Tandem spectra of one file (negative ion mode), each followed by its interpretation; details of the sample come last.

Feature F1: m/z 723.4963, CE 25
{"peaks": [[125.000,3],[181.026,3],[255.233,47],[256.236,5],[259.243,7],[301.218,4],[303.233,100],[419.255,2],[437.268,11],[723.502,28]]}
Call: Likely formula C41H73O8P ([M-H]-, ion C41H72O8P-). Confidence 1.00. RT 8.7 min.
Annotated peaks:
723.502 C41H72O8P- precursor
303.233 C20H31O2-
259.243 C19H31-
255.233 C16H31O2-
Possible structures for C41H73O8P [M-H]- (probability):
CCCCCC=CCC=CCC=CCC=CCCCC(=O)OC(COC(=O)CCCCCCCCCCCCCCC)COP(=O)(O)OCC (45%)
CCC=CCC=CCC=CCCCCCCCC(=O)OC(COC(=O)CCCCCCCC=CCCCCCCCC)COP(=O)(O)OCC (12%)
none of these (43%)

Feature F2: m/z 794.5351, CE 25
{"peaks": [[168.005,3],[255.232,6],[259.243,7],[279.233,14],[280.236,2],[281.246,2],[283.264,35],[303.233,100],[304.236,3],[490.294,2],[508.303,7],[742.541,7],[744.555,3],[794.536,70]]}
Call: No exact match. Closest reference: PE 38:4 ([M-H]- 766.5392), shifted by +27.9949 (+CO). Ion C44H77NO9P-, neutral C44H78NO9P. The link is tentative. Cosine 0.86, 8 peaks. RT 8.9 min.
Annotated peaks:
794.536 C44H77NO9P- precursor
508.303 C24H47NO8P-
490.294 C24H45NO7P-
303.233 C20H31O2-
283.264 C18H35O2-
259.243 C19H31-

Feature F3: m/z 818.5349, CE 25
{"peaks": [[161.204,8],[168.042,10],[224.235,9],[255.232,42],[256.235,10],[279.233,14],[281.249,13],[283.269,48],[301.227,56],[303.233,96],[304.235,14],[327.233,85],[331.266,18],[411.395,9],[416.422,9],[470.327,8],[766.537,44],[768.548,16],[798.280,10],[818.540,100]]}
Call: No confident match or formula. RT 8.6 min.

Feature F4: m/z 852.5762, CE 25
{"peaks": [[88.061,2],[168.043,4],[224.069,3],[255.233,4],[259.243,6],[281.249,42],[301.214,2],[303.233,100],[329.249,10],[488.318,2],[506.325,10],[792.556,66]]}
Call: [M+HCOO]- of PC 18:1_20:4, C46H82NO8P (rule-based lipid annotation). Chain lengths come from the fragments; sn-positions and double-bond positions are open. RT 8.8 min.
Annotated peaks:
792.556 C45H79NO8P- loss of C2H4O2
506.325 C25H49NO7P-
329.249 C22H33O2-
303.233 C20H31O2-
281.249 C18H33O2-
259.243 C19H31-
255.233 C16H31O2-

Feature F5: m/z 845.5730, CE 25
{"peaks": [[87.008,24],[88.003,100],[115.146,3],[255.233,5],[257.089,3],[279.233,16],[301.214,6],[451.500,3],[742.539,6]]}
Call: Not annotated. RT 8.8 min.

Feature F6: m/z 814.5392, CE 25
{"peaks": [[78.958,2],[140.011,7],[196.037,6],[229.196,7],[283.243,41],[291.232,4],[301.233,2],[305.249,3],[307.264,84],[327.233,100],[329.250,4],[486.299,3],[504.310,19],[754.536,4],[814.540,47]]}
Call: Fragments are those of a phosphatidylethanolamine. Mass fits PE 20:2_22:6, C47H78NO8P, as [M-H]-. RT 8.9 min.
Annotated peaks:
814.540 C47H77NO8P- precursor
327.233 C22H31O2-
307.264 C20H35O2-
283.243 C21H31-
229.196 C17H25-
196.037 C5H11NO5P-
140.011 C2H7NO4P-

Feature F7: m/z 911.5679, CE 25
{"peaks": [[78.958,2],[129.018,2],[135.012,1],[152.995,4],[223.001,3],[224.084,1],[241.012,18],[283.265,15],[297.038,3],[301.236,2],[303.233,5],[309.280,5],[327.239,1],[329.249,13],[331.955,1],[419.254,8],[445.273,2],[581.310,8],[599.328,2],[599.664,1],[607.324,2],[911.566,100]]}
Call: Lipid: PI 40:5 (C49H85O13P, [M-H]-). RT 8.6 min.
Annotated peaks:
911.566 C49H84O13P- precursor
607.324 C29H52O11P-
581.310 C27H50O11P-
445.273 C23H42O6P-
329.249 C22H33O2-
309.280 C20H37O2-
303.233 C20H31O2-
297.038 C9H14O9P-
283.265 C18H35O2-
241.012 C6H10O8P-
223.001 C6H8O7P-
152.995 C3H6O5P-

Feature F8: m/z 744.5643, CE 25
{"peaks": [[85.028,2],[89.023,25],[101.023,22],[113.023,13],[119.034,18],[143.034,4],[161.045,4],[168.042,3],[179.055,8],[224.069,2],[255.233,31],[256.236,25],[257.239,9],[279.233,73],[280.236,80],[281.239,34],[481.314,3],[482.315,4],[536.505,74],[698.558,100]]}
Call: Ion formula C41H78NO10-; adduct and structure open. Confidence 0.97. RT 8.9 min.
Annotated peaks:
698.558 C40H76NO8- loss of CH2O2
536.505 C34H66NO3-
279.233 C18H31O2-
255.233 C16H31O2-
179.055 C6H11O6-
161.045 C6H9O5-
113.023 C5H5O3-
101.023 C4H5O3-

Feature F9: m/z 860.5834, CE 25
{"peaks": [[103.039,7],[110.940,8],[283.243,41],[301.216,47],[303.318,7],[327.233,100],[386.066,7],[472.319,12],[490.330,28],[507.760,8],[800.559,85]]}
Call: [M+HCOO]- of PC O-40:8, C48H82NO7P. Confidence 0.93. RT 8.9 min.
Annotated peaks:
800.559 C47H79NO7P- loss of C2H4O2
490.330 C25H49NO6P-
472.319 C25H47NO5P-
327.233 C22H31O2-
283.243 C21H31-
103.039 C4H7O3-

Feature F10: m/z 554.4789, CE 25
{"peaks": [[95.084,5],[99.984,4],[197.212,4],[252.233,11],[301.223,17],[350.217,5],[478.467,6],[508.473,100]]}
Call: Ion formula C33H64NO5-; adduct and structure open. Likely class: Sphingolipids. Confidence 0.99. RT 8.6 min.
Annotated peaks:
508.473 C32H62NO3- loss of CH2O2
252.233 C16H30NO-

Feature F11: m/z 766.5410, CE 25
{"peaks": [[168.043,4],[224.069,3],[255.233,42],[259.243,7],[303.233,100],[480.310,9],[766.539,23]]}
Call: Ion formula C43H77NO8P-; adduct and structure open. Confidence 1.00. RT 8.6 min.
Annotated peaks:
766.539 C43H77NO8P- precursor
480.310 C23H47NO7P-
303.233 C20H31O2-
259.243 C19H31-
255.233 C16H31O2-

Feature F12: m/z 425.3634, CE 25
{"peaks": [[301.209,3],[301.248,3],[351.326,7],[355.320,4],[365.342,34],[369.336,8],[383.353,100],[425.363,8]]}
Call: Ion formula C26H49O4-; adduct and structure open. Confidence 1.00. RT 8.9 min.
Annotated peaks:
425.363 C26H49O4- precursor
383.353 C24H47O3- loss of C2H2O
369.336 C23H45O3- loss of C3H4O
365.342 C24H45O2- loss of C2H4O2
351.326 C23H43O2- loss of C3H6O2

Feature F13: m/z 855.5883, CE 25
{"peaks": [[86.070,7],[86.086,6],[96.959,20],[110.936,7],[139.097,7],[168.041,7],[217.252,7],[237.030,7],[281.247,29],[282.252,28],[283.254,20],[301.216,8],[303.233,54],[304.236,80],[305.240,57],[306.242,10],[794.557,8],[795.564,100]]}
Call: Unknown. RT 8.9 min.

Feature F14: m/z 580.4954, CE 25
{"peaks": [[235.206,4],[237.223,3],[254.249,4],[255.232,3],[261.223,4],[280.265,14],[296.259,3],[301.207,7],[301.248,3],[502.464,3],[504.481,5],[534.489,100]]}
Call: Ion formula C35H66NO5-; adduct and structure open. Confidence 1.00. RT 8.8 min.
Annotated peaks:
534.489 C34H64NO3- loss of CH2O2
280.265 C18H34NO-

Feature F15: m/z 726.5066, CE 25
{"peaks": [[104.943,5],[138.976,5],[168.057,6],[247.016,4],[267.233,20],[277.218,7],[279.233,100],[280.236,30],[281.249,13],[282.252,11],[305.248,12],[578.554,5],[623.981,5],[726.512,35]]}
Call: Likely formula C40H74NO8P ([M-H]-, ion C40H73NO8P-). Confidence 0.94. RT 8.9 min.
Annotated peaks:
726.512 C40H73NO8P- precursor
305.248 C20H33O2-
281.249 C18H33O2-
279.233 C18H31O2-
277.218 C18H29O2-
267.233 C17H31O2-
247.016 C12H8O4P-

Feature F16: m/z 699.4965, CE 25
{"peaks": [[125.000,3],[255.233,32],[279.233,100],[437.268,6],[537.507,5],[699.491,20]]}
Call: Likely formula C39H73O8P ([M-H]-, ion C39H72O8P-). Confidence 0.99. RT 8.8 min.
Annotated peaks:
699.491 C39H72O8P- precursor
437.268 C21H42O7P-
279.233 C18H31O2-
255.233 C16H31O2-
Possible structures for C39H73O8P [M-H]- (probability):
CCCCCC=CCC=CCCCCCCCC(=O)OCC(COP(=O)(O)OCC)OC(=O)CCCCCCCCCCCCCCC (30%)
1-palmitoyl-2-linoleoyl-glycero-3-phosphoethanol, CCCCCC=CCC=CCCCCCCCC(=O)OC(COC(=O)CCCCCCCCCCCCCCC)COP(=O)(O)OCC (29%)
CCCCC=CCC=CCCCCCCCC(=O)OC(COC(=O)CCCCCCCCCCCCCCCC)COP(=O)(O)OCC (6%)
CCCCCC=CCC=CCCCCCCCC(=O)OC(COC(=O)C(C)CCCCCCCCCCCCC)COP(=O)(O)OCC (5%)
none of these (30%)

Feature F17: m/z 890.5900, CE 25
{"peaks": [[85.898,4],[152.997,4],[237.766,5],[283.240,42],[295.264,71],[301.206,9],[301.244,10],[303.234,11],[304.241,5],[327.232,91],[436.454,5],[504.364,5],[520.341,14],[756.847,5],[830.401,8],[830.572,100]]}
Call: Fragments are those of a phosphatidylcholine. Mass fits PC 19:1_22:6, C49H84NO8P, as [M+HCOO]-. Double-bond positions are not determined. RT 8.9 min.
Annotated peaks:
830.572 C48H81NO8P- loss of C2H4O2
327.232 C22H31O2-
295.264 C19H35O2-
152.997 C3H6O5P-

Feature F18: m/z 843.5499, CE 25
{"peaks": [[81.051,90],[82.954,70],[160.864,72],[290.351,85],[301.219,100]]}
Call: Not annotated. RT 8.6 min.

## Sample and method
Instrument: Thermo Q Exactive Plus Orbitrap
Study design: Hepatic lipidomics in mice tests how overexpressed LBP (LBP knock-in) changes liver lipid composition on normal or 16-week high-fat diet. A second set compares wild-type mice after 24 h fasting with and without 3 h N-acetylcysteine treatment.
Method: negative mode, reversed phase C18
Run type: pooled QC
Run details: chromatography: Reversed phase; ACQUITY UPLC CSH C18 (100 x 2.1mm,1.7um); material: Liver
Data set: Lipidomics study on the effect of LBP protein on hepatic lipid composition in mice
